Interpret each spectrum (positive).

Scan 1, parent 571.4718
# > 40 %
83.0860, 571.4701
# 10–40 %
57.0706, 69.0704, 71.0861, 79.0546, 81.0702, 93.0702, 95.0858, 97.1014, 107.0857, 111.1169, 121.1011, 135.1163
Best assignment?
Assigned ions: 97.1014 C7H13+, 83.0860 C6H11+. Composition C37H63O4+; not identified further. Estimated probability 0.99. RT 7.3 min.

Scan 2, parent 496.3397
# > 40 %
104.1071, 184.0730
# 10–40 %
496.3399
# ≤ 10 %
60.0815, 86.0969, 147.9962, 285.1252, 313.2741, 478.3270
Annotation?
Peaks explained: 478.3270 C24H49NO6P+, 184.0730 C5H15NO4P+, 104.1071 C5H14NO+, 86.0969 C5H12N+. [M+H]+ of LPC 16:0, C24H50NO7P (rule-based lipid annotation). RT 7.3 min.

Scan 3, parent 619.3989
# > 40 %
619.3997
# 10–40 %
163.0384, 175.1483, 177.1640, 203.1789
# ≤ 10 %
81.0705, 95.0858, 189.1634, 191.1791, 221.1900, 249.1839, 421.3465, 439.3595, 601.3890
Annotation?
Fragment formulas: 175.1483 C13H19+, 163.0384 C9H7O3+. Composition C39H55O6+; not identified further. Class: Prenol lipids. Estimated probability 1.00. RT 7.4 min.

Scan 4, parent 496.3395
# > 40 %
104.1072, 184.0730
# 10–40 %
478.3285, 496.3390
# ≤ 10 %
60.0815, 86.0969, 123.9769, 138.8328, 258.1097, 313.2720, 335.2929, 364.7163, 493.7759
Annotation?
Assigned ions: 478.3285 C24H49NO6P+, 184.0730 C5H15NO4P+, 104.1072 C5H14NO+, 86.0969 C5H12N+. LPC 16:0, C24H50NO7P, [M+H]+; lysophosphatidylcholine by its class-specific fragments. Branching and the place of the chain on the backbone are not determined. RT 7.3 min.

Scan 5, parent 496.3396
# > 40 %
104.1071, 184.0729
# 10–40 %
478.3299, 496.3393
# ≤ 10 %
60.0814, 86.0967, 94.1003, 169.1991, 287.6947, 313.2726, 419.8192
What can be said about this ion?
Fragment formulas: 184.0729 C5H15NO4P+, 104.1071 C5H14NO+. LPC 16:0, C24H50NO7P, [M+H]+; lysophosphatidylcholine by its class-specific fragments. RT 7.3 min.

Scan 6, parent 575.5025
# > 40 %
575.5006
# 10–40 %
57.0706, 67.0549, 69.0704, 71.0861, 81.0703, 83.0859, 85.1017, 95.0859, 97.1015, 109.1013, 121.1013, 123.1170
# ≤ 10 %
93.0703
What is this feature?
Fragment formulas: 109.1013 C8H13+, 95.0859 C7H11+, 81.0703 C6H9+, 71.0861 C5H11+, 67.0549 C5H7+, 57.0706 C4H9+. C37H67O4+; most likely C37H68O5 as [M+H-H2O]+. No structure assigned. Estimated probability 0.94. RT 7.4 min.

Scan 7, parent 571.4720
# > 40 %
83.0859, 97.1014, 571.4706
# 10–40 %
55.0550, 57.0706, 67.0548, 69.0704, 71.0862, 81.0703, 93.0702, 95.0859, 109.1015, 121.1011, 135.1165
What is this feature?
Main product ions: 97.1014 C7H13+, 83.0859 C6H11+, 81.0703 C6H9+, 69.0704 C5H9+. Composition C37H63O4+; not identified further. Estimated probability 0.99. RT 7.3 min.

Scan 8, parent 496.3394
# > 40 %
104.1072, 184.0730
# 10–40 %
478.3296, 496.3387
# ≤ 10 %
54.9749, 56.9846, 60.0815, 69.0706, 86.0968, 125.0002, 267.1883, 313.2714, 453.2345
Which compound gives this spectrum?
Fragments: 478.3296 C24H49NO6P+, 184.0730 C5H15NO4P+, 104.1072 C5H14NO+. [M+H]+ of LPC 16:0, C24H50NO7P (rule-based lipid annotation). Branching and the place of the chain on the backbone are not determined. RT 7.3 min.

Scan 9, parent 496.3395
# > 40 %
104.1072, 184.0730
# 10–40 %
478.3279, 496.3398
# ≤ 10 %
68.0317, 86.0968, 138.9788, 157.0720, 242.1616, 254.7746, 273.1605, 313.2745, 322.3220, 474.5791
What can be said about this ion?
Fragments are those of a lysophosphatidylcholine. Mass fits LPC 16:0, C24H50NO7P, as [M+H]+. RT 7.3 min.

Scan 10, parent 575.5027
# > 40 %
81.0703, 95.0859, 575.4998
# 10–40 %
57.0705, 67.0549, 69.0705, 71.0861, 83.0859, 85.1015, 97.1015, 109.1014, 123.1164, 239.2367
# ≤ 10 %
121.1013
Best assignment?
Main product ions: 95.0859 C7H11+, 81.0703 C6H9+. C37H67O4+; most likely C37H68O5 as [M+H-H2O]+. No structure assigned. Estimated probability 0.92. RT 7.3 min.

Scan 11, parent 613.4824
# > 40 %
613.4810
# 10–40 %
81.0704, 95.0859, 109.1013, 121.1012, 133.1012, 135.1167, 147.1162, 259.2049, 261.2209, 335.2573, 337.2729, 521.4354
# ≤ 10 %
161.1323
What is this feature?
Fragments: 335.2573 C21H35O3+, 95.0859 C7H11+, 81.0704 C6H9+. C39H65O5+; most likely C39H64O5 as [M+H]+. No structure assigned. Class: Glycerolipids. Estimated probability 0.93. RT 7.4 min.

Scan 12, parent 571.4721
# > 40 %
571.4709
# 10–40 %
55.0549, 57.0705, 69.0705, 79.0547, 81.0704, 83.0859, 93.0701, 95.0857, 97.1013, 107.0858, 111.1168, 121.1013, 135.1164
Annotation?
Main product ions: 97.1013 C7H13+, 83.0859 C6H11+. Composition C37H63O4+; not identified further. Estimated probability 0.99. RT 7.3 min.

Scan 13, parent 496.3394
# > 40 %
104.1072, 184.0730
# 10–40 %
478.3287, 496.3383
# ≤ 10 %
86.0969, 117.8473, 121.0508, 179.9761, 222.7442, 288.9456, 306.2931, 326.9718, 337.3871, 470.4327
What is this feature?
Main product ions: 478.3287 C24H49NO6P+, 184.0730 C5H15NO4P+, 104.1072 C5H14NO+, 86.0969 C5H12N+. [M+H]+ of LPC 16:0, C24H50NO7P (rule-based lipid annotation). RT 7.4 min.

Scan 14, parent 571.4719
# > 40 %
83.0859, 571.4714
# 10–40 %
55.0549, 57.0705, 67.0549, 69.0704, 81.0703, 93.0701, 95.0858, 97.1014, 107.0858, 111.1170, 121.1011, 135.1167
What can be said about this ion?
Fragment formulas: 121.1011 C9H13+, 97.1014 C7H13+, 83.0859 C6H11+, 69.0704 C5H9+. Composition C37H63O4+; not identified further. Estimated probability 0.99. RT 7.3 min.

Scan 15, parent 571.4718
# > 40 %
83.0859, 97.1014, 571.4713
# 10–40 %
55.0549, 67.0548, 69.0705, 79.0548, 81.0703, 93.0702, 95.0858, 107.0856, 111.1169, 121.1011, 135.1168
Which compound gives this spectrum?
Fragment formulas: 121.1011 C9H13+, 97.1014 C7H13+, 95.0858 C7H11+, 93.0702 C7H9+, 83.0859 C6H11+, 69.0705 C5H9+. Composition C37H63O4+; not identified further. Estimated probability 0.99. RT 7.4 min.

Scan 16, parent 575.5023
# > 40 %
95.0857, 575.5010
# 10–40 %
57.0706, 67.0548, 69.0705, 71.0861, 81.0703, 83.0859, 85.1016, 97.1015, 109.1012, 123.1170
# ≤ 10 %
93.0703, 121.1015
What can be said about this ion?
Fragments: 95.0857 C7H11+, 81.0703 C6H9+, 67.0548 C5H7+. C37H67O4+; most likely C37H68O5 as [M+H-H2O]+. No structure assigned. Estimated probability 0.93. RT 7.3 min.

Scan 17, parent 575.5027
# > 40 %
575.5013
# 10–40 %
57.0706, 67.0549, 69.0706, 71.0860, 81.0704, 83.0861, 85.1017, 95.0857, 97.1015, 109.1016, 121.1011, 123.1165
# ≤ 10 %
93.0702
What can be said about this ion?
Fragments: 109.1016 C8H13+, 95.0857 C7H11+, 81.0704 C6H9+, 57.0706 C4H9+. C37H67O4+; most likely C37H68O5 as [M+H-H2O]+. No structure assigned. Estimated probability 0.94. RT 7.3 min.

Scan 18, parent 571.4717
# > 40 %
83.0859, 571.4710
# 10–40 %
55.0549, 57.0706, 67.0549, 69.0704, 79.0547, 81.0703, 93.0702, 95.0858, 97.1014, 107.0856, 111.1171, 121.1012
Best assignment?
Fragment formulas: 121.1012 C9H13+, 97.1014 C7H13+, 93.0702 C7H9+, 83.0859 C6H11+, 81.0703 C6H9+, 69.0704 C5H9+. Composition C37H63O4+; not identified further. Class: Glycerolipids. Estimated probability 0.99. RT 7.4 min.

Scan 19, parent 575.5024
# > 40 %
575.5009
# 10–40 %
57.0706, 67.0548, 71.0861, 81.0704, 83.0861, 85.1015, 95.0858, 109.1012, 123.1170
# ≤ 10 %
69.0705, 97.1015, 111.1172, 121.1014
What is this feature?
Fragments: 109.1012 C8H13+, 95.0858 C7H11+, 81.0704 C6H9+, 57.0706 C4H9+. C37H67O4+; most likely C37H68O5 as [M+H-H2O]+. No structure assigned. Estimated probability 0.94. RT 7.3 min.

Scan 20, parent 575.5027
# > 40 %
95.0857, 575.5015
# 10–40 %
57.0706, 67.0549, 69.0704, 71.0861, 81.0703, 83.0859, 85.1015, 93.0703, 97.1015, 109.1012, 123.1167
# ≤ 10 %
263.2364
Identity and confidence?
Fragment formulas: 95.0857 C7H11+, 81.0703 C6H9+. C37H67O4+; most likely C37H68O5 as [M+H-H2O]+. No structure assigned. Estimated probability 0.94. RT 7.4 min.

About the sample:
Organism or sample type: Wollemia nobilis
MS platform: Orbitrap Fusion
Material: stem
Setting: botanical garden, adult live plants
Project: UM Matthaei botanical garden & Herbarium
